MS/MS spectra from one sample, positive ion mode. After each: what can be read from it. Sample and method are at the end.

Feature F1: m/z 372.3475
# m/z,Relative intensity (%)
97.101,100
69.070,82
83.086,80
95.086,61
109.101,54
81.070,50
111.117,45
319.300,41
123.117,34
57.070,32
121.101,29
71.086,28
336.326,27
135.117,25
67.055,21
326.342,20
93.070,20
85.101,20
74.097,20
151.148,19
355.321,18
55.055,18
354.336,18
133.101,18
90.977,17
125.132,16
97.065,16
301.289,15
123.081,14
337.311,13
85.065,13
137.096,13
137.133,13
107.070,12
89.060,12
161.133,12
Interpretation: Composition C22H46NO3+; not identified further. tR 5.3 min.
Peak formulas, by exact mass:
m/z 55.055 C4H7+
m/z 57.070 C4H9+
m/z 67.055 C5H7+
m/z 69.070 C5H9+
m/z 71.086 C5H11+
m/z 81.070 C6H9+
m/z 83.086 C6H11+
m/z 85.065 C5H9O+
m/z 85.101 C6H13+
m/z 93.070 C7H9+
m/z 95.086 C7H11+
m/z 97.065 C6H9O+
m/z 97.101 C7H13+
m/z 107.070 C4H11O3+
m/z 109.101 C8H13+
m/z 111.117 C8H15+
m/z 121.101 C9H13+
m/z 123.081 C8H11O+
m/z 123.117 C9H15+
m/z 125.132 C9H17+
m/z 133.101 C10H13+
m/z 135.117 C10H15+
m/z 137.096 C9H13O+
m/z 137.133 C10H17+
m/z 151.148 C11H19+
m/z 161.133 C12H17+
m/z 301.289 C22H37+
m/z 319.300 C22H39O+
m/z 326.342 C21H44NO+
m/z 336.326 C22H42NO+
m/z 337.311 C22H41O2+
m/z 354.336 C22H44NO2+
m/z 355.321 C22H43O3+

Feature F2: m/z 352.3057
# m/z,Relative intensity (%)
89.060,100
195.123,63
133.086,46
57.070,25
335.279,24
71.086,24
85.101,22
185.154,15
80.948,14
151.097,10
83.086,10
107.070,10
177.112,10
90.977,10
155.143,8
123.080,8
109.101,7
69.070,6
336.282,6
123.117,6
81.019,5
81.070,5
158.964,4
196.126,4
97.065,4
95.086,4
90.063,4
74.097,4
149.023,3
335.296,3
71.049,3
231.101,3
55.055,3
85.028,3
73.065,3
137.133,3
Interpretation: Likely formula C18H38O5 ([M+NH4]+, ion C18H42NO5+). Class: Organooxygen compounds. tR 5.2 min.
Peak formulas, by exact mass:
m/z 57.070 C4H9+
m/z 69.070 C5H9+
m/z 71.086 C5H11+
m/z 81.019 CH5O4+
m/z 81.070 C6H9+
m/z 83.086 C6H11+
m/z 85.101 C6H13+
m/z 95.086 C7H11+
m/z 97.065 C6H9O+
m/z 107.070 C4H11O3+
m/z 109.101 C8H13+
m/z 123.080 C8H11O+
m/z 123.117 C9H15+
m/z 151.097 C6H15O4+
m/z 155.143 C10H19O+
m/z 185.154 C11H21O2+
m/z 195.123 C8H19O5+
m/z 335.279 C18H39O5+
Candidates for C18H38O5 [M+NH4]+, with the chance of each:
2-[2-[2-(2-decoxyethoxy)ethoxy]ethoxy]ethanol, CCCCCCCCCCOCCOCCOCCOCCO: 0.44
2-[2-[2-[2-(8-methylnonoxy)ethoxy]ethoxy]ethoxy]ethanol, CC(C)CCCCCCCOCCOCCOCCOCCO: 0.04
other: 0.52

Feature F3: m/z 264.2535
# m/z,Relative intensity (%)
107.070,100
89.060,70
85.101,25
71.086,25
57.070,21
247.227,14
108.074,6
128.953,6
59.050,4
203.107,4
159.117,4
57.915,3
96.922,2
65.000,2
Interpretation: Likely formula C14H30O3 ([M+NH4]+, ion C14H34NO3+). tR 5.2 min.
Peak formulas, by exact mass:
m/z 57.070 C4H9+
m/z 59.050 C3H7O+
m/z 71.086 C5H11+
m/z 85.101 C6H13+
m/z 107.070 C4H11O3+
m/z 247.227 C14H31O3+
Candidates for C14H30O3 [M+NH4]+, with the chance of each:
2-(2-decoxyethoxy)ethanol, CCCCCCCCCCOCCOCCO: 0.24
2-[2-(8-methylnonoxy)ethoxy]ethanol, CC(C)CCCCCCCOCCOCCO: 0.08
2-[2-(7-methylnonoxy)ethoxy]ethanol, CCC(C)CCCCCCOCCOCCO: 0.04
other: 0.64

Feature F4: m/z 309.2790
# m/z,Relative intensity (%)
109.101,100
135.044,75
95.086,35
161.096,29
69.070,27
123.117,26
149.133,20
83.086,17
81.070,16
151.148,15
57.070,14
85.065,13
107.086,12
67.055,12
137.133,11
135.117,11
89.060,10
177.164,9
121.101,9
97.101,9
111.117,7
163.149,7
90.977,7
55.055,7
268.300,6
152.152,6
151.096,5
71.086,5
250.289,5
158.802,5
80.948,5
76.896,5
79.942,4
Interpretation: Composition C20H37O2+; not identified further. tR 5.4 min.
Peak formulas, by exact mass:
m/z 55.055 C4H7+
m/z 57.070 C4H9+
m/z 67.055 C5H7+
m/z 69.070 C5H9+
m/z 71.086 C5H11+
m/z 81.070 C6H9+
m/z 83.086 C6H11+
m/z 85.065 C5H9O+
m/z 95.086 C7H11+
m/z 97.101 C7H13+
m/z 107.086 C8H11+
m/z 109.101 C8H13+
m/z 111.117 C8H15+
m/z 121.101 C9H13+
m/z 123.117 C9H15+
m/z 135.117 C10H15+
m/z 137.133 C10H17+
m/z 149.133 C11H17+
m/z 151.148 C11H19+
m/z 163.149 C12H19+
m/z 177.164 C13H21+

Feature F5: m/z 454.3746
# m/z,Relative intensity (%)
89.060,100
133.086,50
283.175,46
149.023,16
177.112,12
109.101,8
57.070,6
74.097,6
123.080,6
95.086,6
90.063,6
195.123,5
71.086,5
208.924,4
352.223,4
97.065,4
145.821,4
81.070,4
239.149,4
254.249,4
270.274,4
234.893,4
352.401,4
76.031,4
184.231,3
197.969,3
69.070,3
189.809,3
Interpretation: Likely formula C23H48O7 ([M+NH4]+, ion C23H52NO7+). Class: Organooxygen compounds. tR 5.4 min.
Peak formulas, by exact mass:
m/z 57.070 C4H9+
m/z 71.086 C5H11+
m/z 89.060 C4H9O2+
m/z 95.086 C7H11+
m/z 97.065 C6H9O+
m/z 109.101 C8H13+
m/z 123.080 C8H11O+
m/z 133.086 C6H13O3+
m/z 177.112 C8H17O4+
m/z 195.123 C8H19O5+
m/z 283.175 C12H27O7+
Candidates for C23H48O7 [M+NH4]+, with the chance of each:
CCCCCCCCCCCOCCOCCOCCOCCOCCOCCO: 0.13
CCCCCCCCCC(C)OCCOCCOCCOCCOCCOCCO (in silico): 0.11
CCCCCCC(CCCC)OCCOCCOCCOCCOCCOCCO: 0.03
CCCCCCCCC(CC)OCCOCCOCCOCCOCCOCCO (in silico): 0.03
other: 0.70

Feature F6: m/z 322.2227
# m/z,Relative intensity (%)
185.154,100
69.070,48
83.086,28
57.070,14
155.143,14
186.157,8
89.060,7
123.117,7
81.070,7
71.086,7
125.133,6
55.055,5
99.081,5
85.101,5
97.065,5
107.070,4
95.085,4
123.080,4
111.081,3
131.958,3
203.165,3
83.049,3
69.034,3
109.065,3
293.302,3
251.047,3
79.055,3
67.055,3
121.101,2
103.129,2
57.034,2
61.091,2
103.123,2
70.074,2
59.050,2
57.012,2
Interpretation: Likely formula C15H28O6 ([M+NH4]+, ion C15H32NO6+). tR 5.2 min.
Peak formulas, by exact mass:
m/z 55.055 C4H7+
m/z 57.070 C4H9+
m/z 69.070 C5H9+
m/z 71.086 C5H11+
m/z 81.070 C6H9+
m/z 83.086 C6H11+
m/z 85.101 C6H13+
m/z 89.060 C4H9O2+
m/z 95.085 C7H11+
m/z 97.065 C6H9O+
m/z 99.081 C6H11O+
m/z 107.070 C4H11O3+
m/z 123.117 C9H15+
m/z 125.133 C9H17+
m/z 155.143 C10H19O+
m/z 185.154 C11H21O2+
Candidates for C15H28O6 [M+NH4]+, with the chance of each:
9-(acetyloxymethoxy)nonoxymethyl acetate, CC(=O)OCOCCCCCCCCCOCOC(C)=O: 0.24
other: 0.76

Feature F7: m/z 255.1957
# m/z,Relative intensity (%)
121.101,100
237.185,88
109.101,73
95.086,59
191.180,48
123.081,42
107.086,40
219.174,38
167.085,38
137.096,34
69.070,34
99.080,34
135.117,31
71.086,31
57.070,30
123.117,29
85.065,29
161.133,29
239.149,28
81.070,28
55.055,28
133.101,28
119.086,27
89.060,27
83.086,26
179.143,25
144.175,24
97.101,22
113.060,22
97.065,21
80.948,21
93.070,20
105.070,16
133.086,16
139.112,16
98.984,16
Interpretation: Composition C15H27O3+; not identified further. tR 4.4 min.
Peak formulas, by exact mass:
m/z 55.055 C4H7+
m/z 57.070 C4H9+
m/z 69.070 C5H9+
m/z 71.086 C5H11+
m/z 81.070 C6H9+
m/z 83.086 C6H11+
m/z 85.065 C5H9O+
m/z 93.070 C7H9+
m/z 95.086 C7H11+
m/z 97.065 C6H9O+
m/z 97.101 C7H13+
m/z 99.080 C6H11O+
m/z 105.070 C8H9+
m/z 107.086 C8H11+
m/z 109.101 C8H13+
m/z 113.060 C6H9O2+
m/z 119.086 C9H11+
m/z 121.101 C9H13+
m/z 123.081 C8H11O+
m/z 123.117 C9H15+
m/z 133.101 C10H13+
m/z 135.117 C10H15+
m/z 137.096 C9H13O+
m/z 139.112 C9H15O+
m/z 161.133 C12H17+
m/z 179.143 C12H19O+
m/z 191.180 C14H23+
m/z 219.174 C15H23O+
m/z 237.185 C15H25O2+

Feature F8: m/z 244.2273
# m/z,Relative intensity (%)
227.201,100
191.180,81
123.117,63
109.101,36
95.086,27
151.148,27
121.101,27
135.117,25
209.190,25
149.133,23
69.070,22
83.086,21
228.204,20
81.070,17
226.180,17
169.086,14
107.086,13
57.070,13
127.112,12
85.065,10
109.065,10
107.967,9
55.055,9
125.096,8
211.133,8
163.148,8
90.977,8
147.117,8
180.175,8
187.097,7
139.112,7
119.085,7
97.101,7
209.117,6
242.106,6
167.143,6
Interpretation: Composition C14H30NO2+; not identified further. tR 4.8 min.
Peak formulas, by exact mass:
m/z 55.055 C4H7+
m/z 57.070 C4H9+
m/z 69.070 C5H9+
m/z 81.070 C6H9+
m/z 83.086 C6H11+
m/z 85.065 C5H9O+
m/z 95.086 C7H11+
m/z 97.101 C7H13+
m/z 107.086 C8H11+
m/z 109.065 C7H9O+
m/z 109.101 C8H13+
m/z 119.085 C9H11+
m/z 121.101 C9H13+
m/z 123.117 C9H15+
m/z 125.096 C8H13O+
m/z 127.112 C8H15O+
m/z 149.133 C11H17+
m/z 151.148 C11H19+
m/z 163.148 C12H19+
m/z 167.143 C11H19O+
m/z 180.175 C12H22N+
m/z 191.180 C14H23+
m/z 209.190 C14H25O+
m/z 227.201 C14H27O2+

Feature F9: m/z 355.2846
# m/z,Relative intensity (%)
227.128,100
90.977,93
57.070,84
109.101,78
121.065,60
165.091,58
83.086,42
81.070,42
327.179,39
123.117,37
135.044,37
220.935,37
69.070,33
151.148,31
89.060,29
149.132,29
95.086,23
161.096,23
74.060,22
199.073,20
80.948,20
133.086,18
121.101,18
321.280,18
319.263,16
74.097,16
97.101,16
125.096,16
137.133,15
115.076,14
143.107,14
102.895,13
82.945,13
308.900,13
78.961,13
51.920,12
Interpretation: Composition C21H39O4+; not identified further. Another ion of the same compound would help confirm this. tR 5.3 min.
Peak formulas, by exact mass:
m/z 57.070 C4H9+
m/z 69.070 C5H9+
m/z 81.070 C6H9+
m/z 83.086 C6H11+
m/z 95.086 C7H11+
m/z 97.101 C7H13+
m/z 109.101 C8H13+
m/z 115.076 C6H11O2+
m/z 121.065 C8H9O+
m/z 121.101 C9H13+
m/z 123.117 C9H15+
m/z 125.096 C8H13O+
m/z 135.044 C8H7O2+
m/z 137.133 C10H17+
m/z 143.107 C8H15O2+
m/z 149.132 C11H17+
m/z 151.148 C11H19+
m/z 161.096 C11H13O+
m/z 165.091 C10H13O2+
m/z 227.128 C12H19O4+
m/z 319.263 C21H35O2+

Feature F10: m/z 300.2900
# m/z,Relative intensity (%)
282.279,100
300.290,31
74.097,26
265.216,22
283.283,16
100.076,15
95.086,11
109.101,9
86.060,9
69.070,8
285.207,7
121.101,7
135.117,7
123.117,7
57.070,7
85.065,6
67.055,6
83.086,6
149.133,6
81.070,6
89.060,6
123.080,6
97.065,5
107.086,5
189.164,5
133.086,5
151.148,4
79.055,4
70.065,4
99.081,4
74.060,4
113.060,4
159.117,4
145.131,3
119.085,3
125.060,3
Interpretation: Likely formula C18H37NO2 ([M+H]+, ion C18H38NO2+). tR 4.7 min.
Peak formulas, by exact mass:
m/z 57.070 C4H9+
m/z 67.055 C5H7+
m/z 69.070 C5H9+
m/z 74.097 C4H12N+
m/z 79.055 C6H7+
m/z 81.070 C6H9+
m/z 83.086 C6H11+
m/z 85.065 C5H9O+
m/z 86.060 C4H8NO+
m/z 95.086 C7H11+
m/z 97.065 C6H9O+
m/z 100.076 C5H10NO+
m/z 107.086 C8H11+
m/z 109.101 C8H13+
m/z 121.101 C9H13+
m/z 123.080 C8H11O+
m/z 123.117 C9H15+
m/z 135.117 C10H15+
m/z 149.133 C11H17+
m/z 151.148 C11H19+
m/z 282.279 C18H36NO+
m/z 300.290 C18H38NO2+ precursor

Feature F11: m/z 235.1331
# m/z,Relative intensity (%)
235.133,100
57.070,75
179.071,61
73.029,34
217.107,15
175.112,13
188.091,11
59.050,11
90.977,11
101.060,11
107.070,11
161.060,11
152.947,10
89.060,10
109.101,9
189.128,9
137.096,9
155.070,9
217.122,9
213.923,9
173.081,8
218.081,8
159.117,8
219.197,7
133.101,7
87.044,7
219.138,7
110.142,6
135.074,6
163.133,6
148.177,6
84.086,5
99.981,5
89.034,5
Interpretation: Composition C14H19O3+; not identified further. tR 4.5 min.
Peak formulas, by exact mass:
m/z 57.070 C4H9+
m/z 59.050 C3H7O+
m/z 73.029 C3H5O2+
m/z 87.044 C4H7O2+
m/z 101.060 C5H9O2+
m/z 107.070 C4H11O3+
m/z 109.101 C8H13+
m/z 133.101 C10H13+
m/z 137.096 C9H13O+
m/z 155.070 C8H11O3+
m/z 159.117 C12H15+
m/z 161.060 C10H9O2+
m/z 175.112 C12H15O+
m/z 179.071 C10H11O3+
m/z 189.128 C13H17O+
m/z 217.122 C14H17O2+
m/z 235.133 C14H19O3+ precursor

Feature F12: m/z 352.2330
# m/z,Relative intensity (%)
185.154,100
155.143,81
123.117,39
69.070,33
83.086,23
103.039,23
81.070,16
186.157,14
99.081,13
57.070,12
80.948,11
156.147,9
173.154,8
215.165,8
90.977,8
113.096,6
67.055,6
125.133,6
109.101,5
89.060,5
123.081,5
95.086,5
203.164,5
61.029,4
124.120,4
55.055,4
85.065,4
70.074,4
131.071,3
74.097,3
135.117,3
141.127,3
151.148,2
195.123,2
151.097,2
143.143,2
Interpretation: Likely formula C16H30O7 ([M+NH4]+, ion C16H34NO7+). Class: Carboxylic acids and derivatives. tR 5.3 min.
Peak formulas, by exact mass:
m/z 55.055 C4H7+
m/z 57.070 C4H9+
m/z 61.029 C2H5O2+
m/z 67.055 C5H7+
m/z 69.070 C5H9+
m/z 81.070 C6H9+
m/z 83.086 C6H11+
m/z 89.060 C4H9O2+
m/z 95.086 C7H11+
m/z 99.081 C6H11O+
m/z 103.039 C4H7O3+
m/z 109.101 C8H13+
m/z 113.096 C7H13O+
m/z 123.081 C8H11O+
m/z 123.117 C9H15+
m/z 125.133 C9H17+
m/z 155.143 C10H19O+
m/z 173.154 C10H21O2+
m/z 185.154 C11H21O2+
m/z 203.164 C11H23O3+
m/z 215.165 C12H23O3+

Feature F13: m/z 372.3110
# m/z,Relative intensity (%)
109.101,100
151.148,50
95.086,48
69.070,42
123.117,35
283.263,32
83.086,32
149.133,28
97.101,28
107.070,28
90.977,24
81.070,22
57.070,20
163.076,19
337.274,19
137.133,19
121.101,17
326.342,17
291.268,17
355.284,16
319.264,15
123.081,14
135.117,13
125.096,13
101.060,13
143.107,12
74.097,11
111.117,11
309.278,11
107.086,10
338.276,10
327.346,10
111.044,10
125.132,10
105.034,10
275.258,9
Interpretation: Composition C21H42NO4+; not identified further. tR 5.3 min.
Peak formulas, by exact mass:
m/z 57.070 C4H9+
m/z 69.070 C5H9+
m/z 81.070 C6H9+
m/z 83.086 C6H11+
m/z 95.086 C7H11+
m/z 97.101 C7H13+
m/z 101.060 C5H9O2+
m/z 105.034 C7H5O+
m/z 107.070 C4H11O3+
m/z 107.086 C8H11+
m/z 109.101 C8H13+
m/z 111.044 C6H7O2+
m/z 111.117 C8H15+
m/z 121.101 C9H13+
m/z 123.081 C8H11O+
m/z 123.117 C9H15+
m/z 125.096 C8H13O+
m/z 125.132 C9H17+
m/z 135.117 C10H15+
m/z 137.133 C10H17+
m/z 143.107 C8H15O2+
m/z 149.133 C11H17+
m/z 151.148 C11H19+
m/z 163.076 C10H11O2+
m/z 275.258 C16H35O3+
m/z 283.263 C18H35O2+
m/z 291.268 C20H35O+
m/z 309.278 C20H37O2+
m/z 319.264 C21H35O2+
m/z 337.274 C21H37O3+
m/z 355.284 C21H39O4+

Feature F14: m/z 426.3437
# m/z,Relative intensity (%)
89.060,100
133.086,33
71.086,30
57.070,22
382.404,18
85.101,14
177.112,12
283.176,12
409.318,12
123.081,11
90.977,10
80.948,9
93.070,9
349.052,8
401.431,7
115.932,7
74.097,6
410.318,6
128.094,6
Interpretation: Likely formula C21H44O7 ([M+NH4]+, ion C21H48NO7+). Class: Organooxygen compounds. tR 4.9 min.
Peak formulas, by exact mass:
m/z 57.070 C4H9+
m/z 71.086 C5H11+
m/z 85.101 C6H13+
m/z 89.060 C4H9O2+
m/z 93.070 C7H9+
m/z 123.081 C8H11O+
m/z 133.086 C6H13O3+
m/z 177.112 C8H17O4+
m/z 283.176 C12H27O7+
Candidates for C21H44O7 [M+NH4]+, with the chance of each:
CCCCCCCCCOCCOCCOCCOCCOCCOCCO: 0.50
other: 0.50

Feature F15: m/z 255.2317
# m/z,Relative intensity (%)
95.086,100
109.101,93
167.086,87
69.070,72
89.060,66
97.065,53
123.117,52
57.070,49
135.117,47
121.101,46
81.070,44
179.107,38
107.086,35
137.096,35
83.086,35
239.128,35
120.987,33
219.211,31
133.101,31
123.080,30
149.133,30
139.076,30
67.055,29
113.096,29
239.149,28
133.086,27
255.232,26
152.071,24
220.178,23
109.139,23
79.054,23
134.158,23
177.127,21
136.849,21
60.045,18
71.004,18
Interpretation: Likely formula C16H30O2 ([M+H]+, ion C16H31O2+). tR 5.3 min.
Peak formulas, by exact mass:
m/z 57.070 C4H9+
m/z 67.055 C5H7+
m/z 69.070 C5H9+
m/z 79.054 C6H7+
m/z 81.070 C6H9+
m/z 83.086 C6H11+
m/z 95.086 C7H11+
m/z 97.065 C6H9O+
m/z 107.086 C8H11+
m/z 109.101 C8H13+
m/z 113.096 C7H13O+
m/z 121.101 C9H13+
m/z 123.080 C8H11O+
m/z 123.117 C9H15+
m/z 133.101 C10H13+
m/z 135.117 C10H15+
m/z 137.096 C9H13O+
m/z 219.211 C16H27+
m/z 255.232 C16H31O2+ precursor

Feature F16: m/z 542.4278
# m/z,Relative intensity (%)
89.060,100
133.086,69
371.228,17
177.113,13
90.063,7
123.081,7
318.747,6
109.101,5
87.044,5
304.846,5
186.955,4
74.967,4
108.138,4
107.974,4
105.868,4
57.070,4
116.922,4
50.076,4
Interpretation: Likely formula C27H56O9 ([M+NH4]+, ion C27H60NO9+). Class: Organooxygen compounds. tR 5.4 min.
Peak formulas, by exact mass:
m/z 87.044 C4H7O2+
m/z 89.060 C4H9O2+
m/z 109.101 C8H13+
m/z 123.081 C8H11O+
m/z 133.086 C6H13O3+
m/z 177.113 C8H17O4+
m/z 371.228 C16H35O9+
Candidates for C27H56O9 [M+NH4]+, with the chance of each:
CCCCCCCCCCCOCCOCCOCCOCCOCCOCCOCCOCCO: 0.18
CCCCCCCCCC(C)OCCOCCOCCOCCOCCOCCOCCOCCO (in silico): 0.10
CCCCCCCCC(CC)OCCOCCOCCOCCOCCOCCOCCOCCO (in silico): 0.04
other: 0.68

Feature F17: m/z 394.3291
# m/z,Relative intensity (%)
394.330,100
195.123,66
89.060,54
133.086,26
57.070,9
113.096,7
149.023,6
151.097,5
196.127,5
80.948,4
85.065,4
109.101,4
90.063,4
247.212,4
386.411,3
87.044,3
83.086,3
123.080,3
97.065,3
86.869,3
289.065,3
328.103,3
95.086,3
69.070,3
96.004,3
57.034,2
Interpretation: Composition C22H45NNaO3+; not identified further. Another ion of the same compound would help confirm this. tR 5.3 min.
Peak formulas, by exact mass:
m/z 57.070 C4H9+
m/z 83.086 C6H11+
m/z 85.065 C5H9O+
m/z 87.044 C4H7O2+
m/z 95.086 C7H11+
m/z 97.065 C6H9O+
m/z 109.101 C8H13+
m/z 113.096 C7H13O+
m/z 123.080 C8H11O+
m/z 394.330 C22H45NNaO3+ precursor

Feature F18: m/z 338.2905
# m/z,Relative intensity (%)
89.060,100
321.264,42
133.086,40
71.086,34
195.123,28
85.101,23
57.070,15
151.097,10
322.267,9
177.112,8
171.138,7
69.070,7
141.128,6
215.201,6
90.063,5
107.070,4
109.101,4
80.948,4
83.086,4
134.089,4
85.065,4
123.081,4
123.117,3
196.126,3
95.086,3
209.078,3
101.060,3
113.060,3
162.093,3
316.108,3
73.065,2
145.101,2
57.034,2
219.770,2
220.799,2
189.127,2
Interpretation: Likely formula C17H36O5 ([M+NH4]+, ion C17H40NO5+). Class: Organooxygen compounds. tR 4.9 min.
Peak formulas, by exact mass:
m/z 57.070 C4H9+
m/z 69.070 C5H9+
m/z 71.086 C5H11+
m/z 83.086 C6H11+
m/z 85.101 C6H13+
m/z 107.070 C4H11O3+
m/z 109.101 C8H13+
m/z 141.128 C9H17O+
m/z 151.097 C6H15O4+
m/z 171.138 C10H19O2+
m/z 195.123 C8H19O5+
m/z 321.264 C17H37O5+
Candidates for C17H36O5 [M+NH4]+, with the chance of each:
2-[2-[2-(2-nonoxyethoxy)ethoxy]ethoxy]ethanol, CCCCCCCCCOCCOCCOCCOCCO: 0.29
2-[2-[2-[2-(7-methyloctoxy)ethoxy]ethoxy]ethoxy]ethanol, CC(C)CCCCCCOCCOCCOCCOCCO: 0.18
2-[2-[2-[2-(6-methyloctoxy)ethoxy]ethoxy]ethoxy]ethanol, CCC(C)CCCCCOCCOCCOCCOCCO: 0.09
other: 0.44

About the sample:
Mass spectrometer: Q Exactive
Method: no injection blank
Run type: blank
Tags: Human milk, Breastmilk
Accession: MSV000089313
